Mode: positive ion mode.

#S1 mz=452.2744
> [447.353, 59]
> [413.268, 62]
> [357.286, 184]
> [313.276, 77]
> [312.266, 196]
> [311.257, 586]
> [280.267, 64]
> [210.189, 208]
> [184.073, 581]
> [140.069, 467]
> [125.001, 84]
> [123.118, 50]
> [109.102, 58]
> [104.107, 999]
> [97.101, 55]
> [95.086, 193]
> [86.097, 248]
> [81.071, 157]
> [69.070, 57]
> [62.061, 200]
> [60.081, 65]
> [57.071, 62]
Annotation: The ion is C21H43NO7P+. Retention 296 s.
Fragment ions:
- 413.268: C19H42O7P+ (C2HN lost)
- 311.257: C19H35O3+
- 184.073: C5H15NO4P+
- 123.118: C9H15+
- 109.102: C8H13+
- 104.107: C5H14NO+
- 97.101: C7H13+
- 95.086: C7H11+
- 86.097: C5H12N+
- 81.071: C6H9+
- 69.070: C5H9+
- 62.061: C2H8NO+
- 60.081: C3H10N+
- 57.071: C4H9+

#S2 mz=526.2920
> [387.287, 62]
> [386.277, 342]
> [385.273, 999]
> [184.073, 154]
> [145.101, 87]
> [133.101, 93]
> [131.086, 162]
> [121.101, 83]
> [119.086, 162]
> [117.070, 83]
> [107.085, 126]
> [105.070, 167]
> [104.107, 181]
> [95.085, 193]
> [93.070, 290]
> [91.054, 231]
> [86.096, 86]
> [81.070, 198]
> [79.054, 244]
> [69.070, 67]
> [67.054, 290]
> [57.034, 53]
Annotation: The ion is C27H45NO7P+. Class: Glycerophospholipids. Retention 299 s.
Fragment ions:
- 385.273: C25H37O3+
- 184.073: C5H15NO4P+
- 145.101: C11H13+
- 133.101: C10H13+
- 131.086: C10H11+
- 121.101: C9H13+
- 119.086: C9H11+
- 117.070: C9H9+
- 107.085: C8H11+
- 105.070: C8H9+
- 104.107: C5H14NO+
- 95.085: C7H11+
- 93.070: C7H9+
- 91.054: C7H7+
- 86.096: C5H12N+
- 81.070: C6H9+
- 79.054: C6H7+
- 69.070: C5H9+
- 67.054: C5H7+
- 57.034: C3H5O+

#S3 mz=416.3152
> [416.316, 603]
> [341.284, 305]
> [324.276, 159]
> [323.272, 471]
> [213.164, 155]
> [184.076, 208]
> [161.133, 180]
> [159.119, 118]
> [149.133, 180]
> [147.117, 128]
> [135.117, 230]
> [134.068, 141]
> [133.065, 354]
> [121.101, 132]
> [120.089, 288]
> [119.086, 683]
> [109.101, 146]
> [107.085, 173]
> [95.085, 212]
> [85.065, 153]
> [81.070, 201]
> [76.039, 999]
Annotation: The ion is C26H42NO3+. Class: Steroids and steroid derivatives. Retention 299 s.
Fragment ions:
- 416.316: C26H42NO3+ precursor
- 341.284: C24H37O+ (C2H5NO2 lost)
- 323.272: C24H35+ (C2H7NO3 lost)
- 213.164: C16H21+
- 184.076: C12H10NO+
- 161.133: C12H17+
- 149.133: C11H17+
- 147.117: C11H15+
- 135.117: C10H15+
- 133.065: C9H9O+
- 121.101: C9H13+
- 119.086: C9H11+
- 109.101: C8H13+
- 107.085: C8H11+
- 95.085: C7H11+
- 85.065: C5H9O+
- 81.070: C6H9+
- 76.039: C2H6NO2+

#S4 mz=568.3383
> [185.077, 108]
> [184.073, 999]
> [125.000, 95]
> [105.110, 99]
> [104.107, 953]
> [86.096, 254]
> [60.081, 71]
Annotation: [M+H]+ of LPC 22:6, C30H50NO7P (rule-based lipid annotation). Double-bond position and branching are not determined. Retention 301 s.
Fragment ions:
- 184.073: C5H15NO4P+
- 125.000: C2H6O4P+
- 104.107: C5H14NO+
- 86.096: C5H12N+
- 60.081: C3H10N+

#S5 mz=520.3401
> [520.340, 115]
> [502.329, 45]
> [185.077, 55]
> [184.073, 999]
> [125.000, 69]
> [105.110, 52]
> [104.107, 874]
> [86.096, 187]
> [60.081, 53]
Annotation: Lipid: LPC 18:2 (C26H50NO7P, [M+H]+). Retention 302 s.
Fragment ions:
- 520.340: C26H51NO7P+ precursor
- 502.329: C26H49NO6P+ (H2O lost)
- 184.073: C5H15NO4P+
- 125.000: C2H6O4P+
- 104.107: C5H14NO+
- 86.096: C5H12N+
- 60.081: C3H10N+

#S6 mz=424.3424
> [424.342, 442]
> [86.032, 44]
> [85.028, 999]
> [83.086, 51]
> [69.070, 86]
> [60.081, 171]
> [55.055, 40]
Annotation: The ion is C25H46NO4+. Class: Fatty Acyls. Retention 302 s.
Fragment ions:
- 424.342: C25H46NO4+ precursor
- 85.028: C4H5O2+
- 83.086: C6H11+
- 69.070: C5H9+
- 60.081: C3H10N+
- 55.055: C4H7+

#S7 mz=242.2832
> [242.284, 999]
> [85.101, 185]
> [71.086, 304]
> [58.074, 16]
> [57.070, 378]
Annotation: The ion is C16H36N+. Class: Organonitrogen compounds. Retention 304 s.
Fragment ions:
- 242.284: C16H36N+ precursor
- 85.101: C6H13+
- 71.086: C5H11+
- 57.070: C4H9+

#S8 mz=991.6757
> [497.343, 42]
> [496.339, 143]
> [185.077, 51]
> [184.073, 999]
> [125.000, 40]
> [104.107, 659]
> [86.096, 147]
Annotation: The ion is C48H101N2O14P2+. Class: Glycerophospholipids. Retention 305 s.
Fragment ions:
- 184.073: C5H15NO4P+
- 125.000: C2H6O4P+
- 104.107: C5H14NO+
- 86.096: C5H12N+

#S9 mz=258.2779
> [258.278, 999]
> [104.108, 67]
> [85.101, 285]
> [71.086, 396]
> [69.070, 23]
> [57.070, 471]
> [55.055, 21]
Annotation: The ion is C16H36NO+. Retention 305 s.
Fragment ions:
- 258.278: C16H36NO+ precursor
- 85.101: C6H13+
- 71.086: C5H11+
- 69.070: C5H9+
- 57.070: C4H9+
- 55.055: C4H7+

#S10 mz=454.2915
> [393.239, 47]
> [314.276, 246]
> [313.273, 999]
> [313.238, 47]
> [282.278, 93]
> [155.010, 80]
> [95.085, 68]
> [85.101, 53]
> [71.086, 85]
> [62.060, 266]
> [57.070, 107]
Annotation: Lipid: LPE 16:0 (C21H44NO7P, [M+H]+). Retention 306 s.
Fragment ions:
- 393.239: C19H38O6P+ (C2H7NO lost)
- 313.273: C19H37O3+
- 313.238: C18H33O4+
- 282.278: C18H36NO+
- 155.010: C3H8O5P+
- 95.085: C7H11+
- 85.101: C6H13+
- 71.086: C5H11+
- 62.060: C2H8NO+
- 57.070: C4H9+

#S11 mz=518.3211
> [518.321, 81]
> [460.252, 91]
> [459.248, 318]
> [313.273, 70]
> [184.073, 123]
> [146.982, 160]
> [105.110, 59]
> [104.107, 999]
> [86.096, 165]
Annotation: LPC 16:0, C24H50NO7P, [M+Na]+ (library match). (lysophosphatidylcholine). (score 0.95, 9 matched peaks). Retention 307 s.
Fragment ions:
- 518.321: C24H50NNaO7P+ precursor
- 459.248: C21H41NaO7P+ (C3H9N lost)
- 313.273: C19H37O3+
- 146.982: C2H5NaO4P+
- 104.107: C5H14NO+
- 86.096: C5H12N+

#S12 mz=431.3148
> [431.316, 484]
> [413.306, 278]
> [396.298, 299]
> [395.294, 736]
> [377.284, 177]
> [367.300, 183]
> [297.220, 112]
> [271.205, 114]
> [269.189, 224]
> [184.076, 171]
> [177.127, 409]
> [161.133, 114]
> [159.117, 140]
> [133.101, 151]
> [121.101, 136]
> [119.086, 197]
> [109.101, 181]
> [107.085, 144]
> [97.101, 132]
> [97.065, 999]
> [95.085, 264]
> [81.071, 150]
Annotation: Level 3: C27H42O4 | [M+H]+ | CC(CCCC(C)C1CCC2C3C(O)CC4=CC(=O)CCC4(C)C3CCC12C)C(=O)O or isomer. (Lipids and lipid-like molecules > Steroids and steroid derivatives). Retention 308 s.
Fragment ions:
- 431.316: C27H43O4+ precursor
- 413.306: C27H41O3+ (H2O lost)
- 395.294: C27H39O2+ (2 H2O lost)
- 377.284: C27H37O+ (3 H2O lost)
- 367.300: C26H39O+ (CH2O2 + H2O lost)
- 297.220: C21H29O+
- 271.205: C19H27O+
- 269.189: C19H25O+
- 177.127: C12H17O+
- 159.117: C12H15+
- 133.101: C10H13+
- 121.101: C9H13+
- 119.086: C9H11+
- 109.101: C8H13+
- 107.085: C8H11+
- 97.065: C6H9O+
- 95.085: C7H11+
- 81.071: C6H9+

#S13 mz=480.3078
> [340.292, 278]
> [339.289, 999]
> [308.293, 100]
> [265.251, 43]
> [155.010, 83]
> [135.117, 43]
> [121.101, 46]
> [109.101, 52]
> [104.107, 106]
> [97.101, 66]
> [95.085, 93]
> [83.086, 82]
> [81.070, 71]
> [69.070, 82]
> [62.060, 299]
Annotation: Level 3: LPE 18:1 | C23H46NO7P | [M+H]+. Double-bond position and branching are not determined. Retention 309 s.
Fragment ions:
- 339.289: C21H39O3+
- 308.293: C20H38NO+
- 265.251: C18H33O+
- 155.010: C3H8O5P+
- 135.117: C10H15+
- 121.101: C9H13+
- 109.101: C8H13+
- 97.101: C7H13+
- 95.085: C7H11+
- 83.086: C6H11+
- 81.070: C6H9+
- 69.070: C5H9+
- 62.060: C2H8NO+

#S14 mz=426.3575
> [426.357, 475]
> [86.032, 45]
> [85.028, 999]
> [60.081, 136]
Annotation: The ion is C25H48NO4+. Class: Fatty Acyls. Retention 309 s.
Fragment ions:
- 426.357: C25H48NO4+ precursor
- 85.028: C4H5O2+
- 60.081: C3H10N+

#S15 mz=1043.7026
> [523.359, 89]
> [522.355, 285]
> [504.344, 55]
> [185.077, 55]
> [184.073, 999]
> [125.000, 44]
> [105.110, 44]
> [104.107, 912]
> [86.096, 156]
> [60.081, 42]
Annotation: The ion is C52H105N2O14P2+. Class: Glycerophospholipids. Retention 310 s.
Fragment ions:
- 184.073: C5H15NO4P+
- 125.000: C2H6O4P+
- 104.107: C5H14NO+
- 86.096: C5H12N+
- 60.081: C3H10N+

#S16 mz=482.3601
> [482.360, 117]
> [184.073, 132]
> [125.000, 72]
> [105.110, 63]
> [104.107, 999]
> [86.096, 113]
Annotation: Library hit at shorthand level: LPC O-16:0 | C24H52NO6P | [M+H]+. (ether lysophosphatidylcholine). Retention 311 s.
Fragment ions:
- 482.360: C24H53NO6P+ precursor
- 184.073: C5H15NO4P+
- 125.000: C2H6O4P+
- 104.107: C5H14NO+
- 86.096: C5H12N+

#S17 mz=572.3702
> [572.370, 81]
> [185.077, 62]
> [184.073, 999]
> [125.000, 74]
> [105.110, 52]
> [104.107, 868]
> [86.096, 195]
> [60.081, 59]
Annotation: [M+H]+ of LPC 22:4, C30H54NO7P (rule-based lipid annotation). The chain is known only by its carbons and double bonds. Retention 312 s.
Fragment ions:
- 572.370: C30H55NO7P+ precursor
- 184.073: C5H15NO4P+
- 125.000: C2H6O4P+
- 104.107: C5H14NO+
- 86.096: C5H12N+
- 60.081: C3H10N+

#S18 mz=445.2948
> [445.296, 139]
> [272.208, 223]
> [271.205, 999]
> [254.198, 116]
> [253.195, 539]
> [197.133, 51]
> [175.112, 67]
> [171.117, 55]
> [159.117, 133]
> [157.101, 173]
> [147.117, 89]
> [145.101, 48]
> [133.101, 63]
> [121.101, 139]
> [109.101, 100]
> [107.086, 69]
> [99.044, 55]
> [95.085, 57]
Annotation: The ion is C27H41O5+. Class: Steroids and steroid derivatives. Retention 315 s.
Fragment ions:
- 445.296: C27H41O5+ precursor
- 271.205: C19H27O+
- 253.195: C19H25+
- 197.133: C15H17+
- 175.112: C12H15O+
- 171.117: C13H15+
- 159.117: C12H15+
- 157.101: C12H13+
- 147.117: C11H15+
- 145.101: C11H13+
- 133.101: C10H13+
- 121.101: C9H13+
- 109.101: C8H13+
- 107.086: C8H11+
- 99.044: C5H7O2+
- 95.085: C7H11+

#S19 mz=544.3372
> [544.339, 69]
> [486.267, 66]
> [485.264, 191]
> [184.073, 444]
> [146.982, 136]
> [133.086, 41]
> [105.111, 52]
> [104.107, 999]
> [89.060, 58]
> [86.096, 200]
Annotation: [M+Na]+ of C26H52NO7P. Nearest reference: LPC 18:1; the fit is partial. Double-bond position and branching are not determined. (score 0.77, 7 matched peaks). Retention 315 s.
Fragment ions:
- 544.339: C26H52NNaO7P+ precursor
- 485.264: C23H43NaO7P+ (C3H9N lost)
- 146.982: C2H5NaO4P+
- 104.107: C5H14NO+
- 86.096: C5H12N+

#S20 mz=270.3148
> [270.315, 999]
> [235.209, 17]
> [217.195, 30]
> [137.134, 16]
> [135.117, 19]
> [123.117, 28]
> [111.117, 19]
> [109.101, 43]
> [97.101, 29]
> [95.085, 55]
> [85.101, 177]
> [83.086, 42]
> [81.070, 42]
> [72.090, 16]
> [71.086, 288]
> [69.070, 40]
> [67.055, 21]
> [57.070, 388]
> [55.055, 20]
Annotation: The ion is C18H40N+. Class: Organonitrogen compounds. Retention 315 s.
Fragment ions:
- 270.315: C18H40N+ precursor
- 111.117: C8H15+
- 97.101: C7H13+
- 85.101: C6H13+
- 83.086: C6H11+
- 71.086: C5H11+
- 69.070: C5H9+
- 57.070: C4H9+
- 55.055: C4H7+

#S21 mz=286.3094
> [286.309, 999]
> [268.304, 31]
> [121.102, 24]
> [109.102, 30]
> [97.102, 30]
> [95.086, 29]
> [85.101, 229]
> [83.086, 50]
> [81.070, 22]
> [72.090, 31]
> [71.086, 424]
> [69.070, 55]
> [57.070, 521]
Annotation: The ion is C18H40NO+. Retention 317 s.
Fragment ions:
- 286.309: C18H40NO+ precursor
- 109.102: C8H13+
- 95.086: C7H11+
- 85.101: C6H13+
- 83.086: C6H11+
- 81.070: C6H9+
- 71.086: C5H11+
- 69.070: C5H9+
- 57.070: C4H9+

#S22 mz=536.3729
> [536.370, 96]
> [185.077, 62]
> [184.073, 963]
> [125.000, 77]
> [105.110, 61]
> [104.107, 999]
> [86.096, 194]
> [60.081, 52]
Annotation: LPC 19:1, C27H54NO7P, [M+H]+; lysophosphatidylcholine by its class-specific fragments. Retention 317 s.
Fragment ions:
- 536.370: C27H55NO7P+ precursor
- 184.073: C5H15NO4P+
- 125.000: C2H6O4P+
- 104.107: C5H14NO+
- 86.096: C5H12N+
- 60.081: C3H10N+

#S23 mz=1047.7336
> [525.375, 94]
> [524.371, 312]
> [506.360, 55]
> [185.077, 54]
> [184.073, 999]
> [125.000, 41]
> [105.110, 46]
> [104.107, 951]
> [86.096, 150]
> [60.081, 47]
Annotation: The ion is C52H109N2O14P2+. Class: Glycerophospholipids. Retention 320 s.
Fragment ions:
- 184.073: C5H15NO4P+
- 125.000: C2H6O4P+
- 104.107: C5H14NO+
- 86.096: C5H12N+
- 60.081: C3H10N+

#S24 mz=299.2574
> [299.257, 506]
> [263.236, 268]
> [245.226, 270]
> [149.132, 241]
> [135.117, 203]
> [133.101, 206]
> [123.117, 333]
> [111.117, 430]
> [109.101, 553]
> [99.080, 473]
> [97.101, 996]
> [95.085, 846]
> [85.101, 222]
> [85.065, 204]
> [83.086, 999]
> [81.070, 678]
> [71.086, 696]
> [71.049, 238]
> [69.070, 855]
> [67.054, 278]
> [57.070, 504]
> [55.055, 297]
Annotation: The ion is C18H35O3+. Retention 322 s.
Fragment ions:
- 299.257: C18H35O3+ precursor
- 263.236: C18H31O+ (2 H2O lost)
- 245.226: C18H29+ (3 H2O lost)
- 149.132: C11H17+
- 135.117: C10H15+
- 133.101: C10H13+
- 123.117: C9H15+
- 111.117: C8H15+
- 109.101: C8H13+
- 99.080: C6H11O+
- 97.101: C7H13+
- 95.085: C7H11+
- 85.101: C6H13+
- 85.065: C5H9O+
- 83.086: C6H11+
- 81.070: C6H9+
- 71.086: C5H11+
- 71.049: C4H7O+
- 69.070: C5H9+
- 67.054: C5H7+
- 57.070: C4H9+
- 55.055: C4H7+

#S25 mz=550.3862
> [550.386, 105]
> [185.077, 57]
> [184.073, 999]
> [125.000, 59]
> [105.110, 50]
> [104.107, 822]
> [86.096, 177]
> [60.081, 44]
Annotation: Fragments are those of a lysophosphatidylcholine. Mass fits LPC 20:1, C28H56NO7P, as [M+H]+. The chain is known only by its carbons and double bonds. Retention 324 s.
Fragment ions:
- 550.386: C28H57NO7P+ precursor
- 184.073: C5H15NO4P+
- 125.000: C2H6O4P+
- 104.107: C5H14NO+
- 86.096: C5H12N+
- 60.081: C3H10N+

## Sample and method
Sample origin: Homo sapiens
Acquired on: Q Exactive
Preparation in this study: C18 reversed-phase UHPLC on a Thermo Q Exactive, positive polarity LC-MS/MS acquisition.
Material: blood plasma
Method: C18 RP-UHPLC, positive mode, Q Exactive
Project: ONR HumanStudy
Keywords: Sleep
